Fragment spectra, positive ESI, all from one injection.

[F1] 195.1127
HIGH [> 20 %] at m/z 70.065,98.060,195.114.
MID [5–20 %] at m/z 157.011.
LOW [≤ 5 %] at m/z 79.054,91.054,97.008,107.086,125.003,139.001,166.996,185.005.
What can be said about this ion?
Composition C10H15N2O2+; not identified further. It comes off at 0.5 min.
Peaks:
195.114: precursor
98.060: C5H8NO+
70.065: C4H8N+

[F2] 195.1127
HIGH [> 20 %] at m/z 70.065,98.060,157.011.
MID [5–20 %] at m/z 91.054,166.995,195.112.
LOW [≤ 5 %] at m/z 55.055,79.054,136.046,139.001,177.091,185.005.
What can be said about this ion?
Composition C10H15N2O2+; not identified further. It comes off at 0.6 min.
Peaks:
195.112: precursor
98.060: C5H8NO+
91.054: C7H7+
70.065: C4H8N+

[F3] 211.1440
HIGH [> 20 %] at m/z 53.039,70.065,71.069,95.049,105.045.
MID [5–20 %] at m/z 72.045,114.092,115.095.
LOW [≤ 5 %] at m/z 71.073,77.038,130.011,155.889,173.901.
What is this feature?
Composition C11H19N2O2+; not identified further. It comes off at 1.4 min.
Peaks:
114.092: C6H12NO+
105.045: C6H5N2+
95.049: C6H7O+
72.045: C3H6NO+
70.065: C4H8N+
53.039: C4H5+

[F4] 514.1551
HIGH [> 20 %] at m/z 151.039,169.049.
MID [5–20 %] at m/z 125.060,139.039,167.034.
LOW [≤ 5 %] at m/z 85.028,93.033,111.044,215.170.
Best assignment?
Likely formula C22H24O13 ([M+NH4]+, ion C22H28NO13+). Class: Tannins. It comes off at 1.9 min.
Peaks:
169.049: C8H9O4+
167.034: C8H7O4+
151.039: C8H7O3+
139.039: C7H7O3+
125.060: C7H9O2+
Structure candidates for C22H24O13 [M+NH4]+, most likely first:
COc1cc(C(=O)Oc2cc(OC3OC(CO)C(O)C(O)C3O)cc(O)c2CC(=O)O)ccc1O: 12%
none of these: 88%

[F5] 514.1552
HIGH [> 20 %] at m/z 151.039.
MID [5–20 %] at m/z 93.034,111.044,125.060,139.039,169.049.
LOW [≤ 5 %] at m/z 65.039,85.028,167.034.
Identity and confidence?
Likely formula C22H24O13 ([M+NH4]+, ion C22H28NO13+). Class: Tannins. It comes off at 1.9 min.
Peaks:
169.049: C8H9O4+
167.034: C8H7O4+
151.039: C8H7O3+
139.039: C7H7O3+
125.060: C7H9O2+
111.044: C6H7O2+
93.034: C6H5O+
Structure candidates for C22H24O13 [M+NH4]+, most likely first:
COc1cc(C(=O)Oc2cc(OC3OC(CO)C(O)C(O)C3O)cc(O)c2CC(=O)O)ccc1O: 12%
none of these: 88%

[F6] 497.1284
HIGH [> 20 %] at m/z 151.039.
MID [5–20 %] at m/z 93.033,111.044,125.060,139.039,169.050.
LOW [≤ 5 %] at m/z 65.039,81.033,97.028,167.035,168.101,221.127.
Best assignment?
Composition C22H25O13+; not identified further. Class: Tannins. It comes off at 1.9 min.
Peaks:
169.050: C8H9O4+
151.039: C8H7O3+
139.039: C7H7O3+
125.060: C7H9O2+
111.044: C6H7O2+
93.033: C6H5O+

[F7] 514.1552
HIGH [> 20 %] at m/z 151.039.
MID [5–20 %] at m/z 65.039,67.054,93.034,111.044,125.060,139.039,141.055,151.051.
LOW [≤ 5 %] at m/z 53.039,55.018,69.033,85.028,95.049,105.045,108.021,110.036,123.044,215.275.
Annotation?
Likely formula C22H24O13 ([M+NH4]+, ion C22H28NO13+). Class: Tannins. It comes off at 1.9 min.
Peaks:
151.039: C8H7O3+
141.055: C7H9O3+
139.039: C7H7O3+
125.060: C7H9O2+
111.044: C6H7O2+
95.049: C6H7O+
93.034: C6H5O+
67.054: C5H7+
65.039: C5H5+
Structure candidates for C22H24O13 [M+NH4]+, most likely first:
COc1cc(C(=O)Oc2cc(OC3OC(CO)C(O)C(O)C3O)cc(O)c2CC(=O)O)ccc1O: 13%
none of these: 87%

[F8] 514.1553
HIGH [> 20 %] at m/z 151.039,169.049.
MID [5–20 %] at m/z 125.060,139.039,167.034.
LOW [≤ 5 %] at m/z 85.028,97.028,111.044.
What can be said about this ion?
Likely formula C22H24O13 ([M+NH4]+, ion C22H28NO13+). Class: Tannins. It comes off at 1.9 min.
Peaks:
169.049: C8H9O4+
167.034: C8H7O4+
151.039: C8H7O3+
139.039: C7H7O3+
125.060: C7H9O2+
Structure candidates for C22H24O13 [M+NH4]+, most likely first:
COc1cc(C(=O)Oc2cc(OC3OC(CO)C(O)C(O)C3O)cc(O)c2CC(=O)O)ccc1O: 12%
none of these: 88%

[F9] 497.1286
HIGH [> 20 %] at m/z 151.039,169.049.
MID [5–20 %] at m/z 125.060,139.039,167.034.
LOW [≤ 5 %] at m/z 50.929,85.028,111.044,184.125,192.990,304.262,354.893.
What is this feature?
Composition C22H25O13+; not identified further. Class: Tannins. It comes off at 1.9 min.
Peaks:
169.049: C8H9O4+
167.034: C8H7O4+
151.039: C8H7O3+
139.039: C7H7O3+
125.060: C7H9O2+

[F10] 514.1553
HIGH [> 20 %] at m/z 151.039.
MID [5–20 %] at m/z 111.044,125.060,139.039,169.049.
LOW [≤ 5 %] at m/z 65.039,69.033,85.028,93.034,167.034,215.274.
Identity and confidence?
Likely formula C22H24O13 ([M+NH4]+, ion C22H28NO13+). It comes off at 1.9 min.
Peaks:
169.049: C8H9O4+
167.034: C8H7O4+
151.039: C8H7O3+
139.039: C7H7O3+
125.060: C7H9O2+
111.044: C6H7O2+
93.034: C6H5O+
Structure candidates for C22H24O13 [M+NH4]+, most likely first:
COc1cc(C(=O)Oc2cc(OC3OC(CO)C(O)C(O)C3O)cc(O)c2CC(=O)O)ccc1O: 12%
none of these: 88%

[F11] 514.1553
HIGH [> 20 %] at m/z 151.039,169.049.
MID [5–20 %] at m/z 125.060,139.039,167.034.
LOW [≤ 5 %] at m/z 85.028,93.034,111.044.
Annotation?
Likely formula C22H24O13 ([M+NH4]+, ion C22H28NO13+). Class: Tannins. It comes off at 1.9 min.
Peaks:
169.049: C8H9O4+
167.034: C8H7O4+
151.039: C8H7O3+
139.039: C7H7O3+
125.060: C7H9O2+
Structure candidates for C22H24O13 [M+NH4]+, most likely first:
COc1cc(C(=O)Oc2cc(OC3OC(CO)C(O)C(O)C3O)cc(O)c2CC(=O)O)ccc1O: 12%
none of these: 88%

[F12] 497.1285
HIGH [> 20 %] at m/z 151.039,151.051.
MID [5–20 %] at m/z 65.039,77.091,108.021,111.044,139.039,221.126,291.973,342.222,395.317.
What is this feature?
Likely formula C22H24O13 ([M+H]+, ion C22H25O13+). It comes off at 1.9 min.
Peaks:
151.039: C8H7O3+
139.039: C7H7O3+
111.044: C6H7O2+
65.039: C5H5+

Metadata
Preparation in this study: LC-accurate mass MS/MS in positive ESI mode with a PFP column; mixtures of compound standards.
Material: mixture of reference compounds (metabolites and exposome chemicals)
Method: positive ESI, PFP column
Run type: standard
Study: 2022 CASMI Contest - Raw Data
MassIVE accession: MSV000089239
